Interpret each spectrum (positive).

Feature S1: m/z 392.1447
very strong: 133.0633 [C9H9O+]	135.0594 [C9H8F+]	392.1442 [C24H20F2NO2+ precursor]
strong: 161.0590 [C10H9O2+]	201.0709 [C10H11F2O2+]
medium: 105.0688 [C8H9+]	107.0468	115.0521	134.0672	147.0420	253.1027 [C14H15F2O2+]	355.2585	364.1486 [C23H20F2NO+ (CO lost)]	373.2709
Assignment: Composition C24H20F2NO2+; not identified further. Confidence 1.00. Observed at 3.8 min.

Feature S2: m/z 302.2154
very strong: 165.1629 [C12H21+]	207.1724 [C14H23O+ (C2H9NOS lost)]
strong: 166.1637	189.1615 [C14H21+]	302.2172
medium: 81.0701 [C6H9+]	83.0853 [C6H11+]	107.0909	137.0946 [C9H13O+]	141.0979	163.1485	197.1300	208.1798	285.1859 [C16H29O2S+ (NH3 lost)]
Assignment: Composition C16H32NO2S+; not identified further. Confidence 0.97. Observed at 3.7 min.

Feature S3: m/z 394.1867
very strong: 235.0970 [C14H11N4+]	310.1275 [C16H16N5O2+ (C5H8O lost)]
strong: 207.0914 [C14H11N2+]
medium: 153.0656 [C7H9N2O2+]	180.0787 [C13H10N+]	190.0615	192.0670	208.0937	236.0989	311.1371 [C18H19N2O3+ (C3H5N3 lost)]
weak: 283.1162 [C15H15N4O2+]
Assignment: Likely formula C21H23N5O3 ([M+H]+, ion C21H24N5O3+). Confidence 0.95. Observed at 3.4 min.
Chance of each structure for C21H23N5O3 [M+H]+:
CCCCC(=O)N(CC(=O)O)Cc1ccc(-c2ccccc2-c2nn[nH]n2)cc1: 49%
CCCCC(=O)OCC(=O)NCc1ccc(-c2ccccc2-c2nn[nH]n2)cc1: 4%
none of these: 47%

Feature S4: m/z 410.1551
very strong: 133.0636 [C9H9O+]	135.0591 [C9H8F+]
strong: 115.0529 [C9H7+]
medium: 105.0699	133.0421	134.0670	136.0634	147.0423 [C9H7O2+]	161.0571	214.0653	392.1443 [C24H20F2NO2+ (H2O lost)]	393.1441
weak: 109.0439 [C7H6F+]
Assignment: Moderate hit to Ezetimibe, O=C1C(CCC(O)c2ccc(F)cc2)C(c2ccc(O)cc2)N1c1ccc(F)cc1; C24H21F2NO3 as [M+H]+. The formula is firmer than the structure. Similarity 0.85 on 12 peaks. Observed at 3.8 min.

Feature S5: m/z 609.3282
very strong: 344.1709 [C19H24N2O4+•]	359.1564 [C19H23N2O5+]	466.2336 [C31H32NO3+]	468.2485	591.3153 [C33H43N4O6+ (H2O lost)]	593.3317
strong: 211.1215 [C14H15N2+]	225.1362 [C15H17N2+]	271.1416 [C16H19N2O2+]	285.1584 [C17H21N2O2+]	301.1539 [C17H21N2O3+]	343.1648	467.2357	609.3212 [C33H45N4O7+ precursor]
Assignment: Likely formula C33H44N4O7 ([M+H]+, ion C33H45N4O7+). Confidence 0.91. Observed at 2.8 min.

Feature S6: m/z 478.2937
very strong: 337.2719 [C21H37O3+]
strong: 306.2724	338.2749
medium: 94.0733	95.0852 [C7H11+]	124.0156 [C2H7NO3P+]	126.0901 [C7H12NO+]	142.0194	165.0972	186.0989	216.0464	216.0644 [C12H10NO3+]	240.1872	475.2992
Assignment: LPE 18:2, C23H44NO7P, [M+H]+; lysophosphatidylethanolamine by its class-specific fragments. Double-bond position and branching are not determined. Observed at 4.5 min.

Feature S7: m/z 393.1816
very strong: 393.1806 [C23H25N2O4+ precursor]
medium: 210.1133 [C14H14N2+•]	222.0900 [C15H12NO+]
weak: 84.0819	166.0873	168.0817	183.0668 [C12H9NO+•]	184.0775	192.0985	193.0952 [C10H13N2O2+]	196.0737 [C13H10NO+]	223.0905	283.1442	373.2723
Assignment: Likely formula C23H24N2O4 ([M+H]+, ion C23H25N2O4+). Confidence 0.97. Observed at 2.9 min.
Chance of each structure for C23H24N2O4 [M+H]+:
Oc1ccccc1OCCNCC(O)COc1cccc2[nH]c3ccccc3c12: 47%
Oc1ccccc1OCCNCC(O)COc1cccc2c1[nH]c1ccccc12: 4%
none of these: 49%

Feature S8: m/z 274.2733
very strong: 256.2626 [C16H34NO+ (H2O lost)]	274.2738 [C16H36NO2+ precursor]
medium: 81.0687 [C6H9+]	83.0920	113.0955 [C7H13O+]	149.0575	177.0895	212.2289	224.1218	224.2339	226.2566	229.0444	253.1274	257.2676
Assignment: Composition C16H36NO2+; not identified further. Confidence 0.96. Observed at 3.9 min.

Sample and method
Source: Homo sapiens
Instrument: maXis
Study design: Fecal samples from a twin cohort were analysed by untargeted LC-MS to find non-invasive biomarkers of disease severity in non-alcoholic fatty liver disease. Healthy participants are compared with people with liver cirrhosis.
This injection: material: feces; extract: methanol-water (1:1); method: reverse phase C18, ESI positive, maXis II; clinical group: liver cirrhosis
Data set: twin study
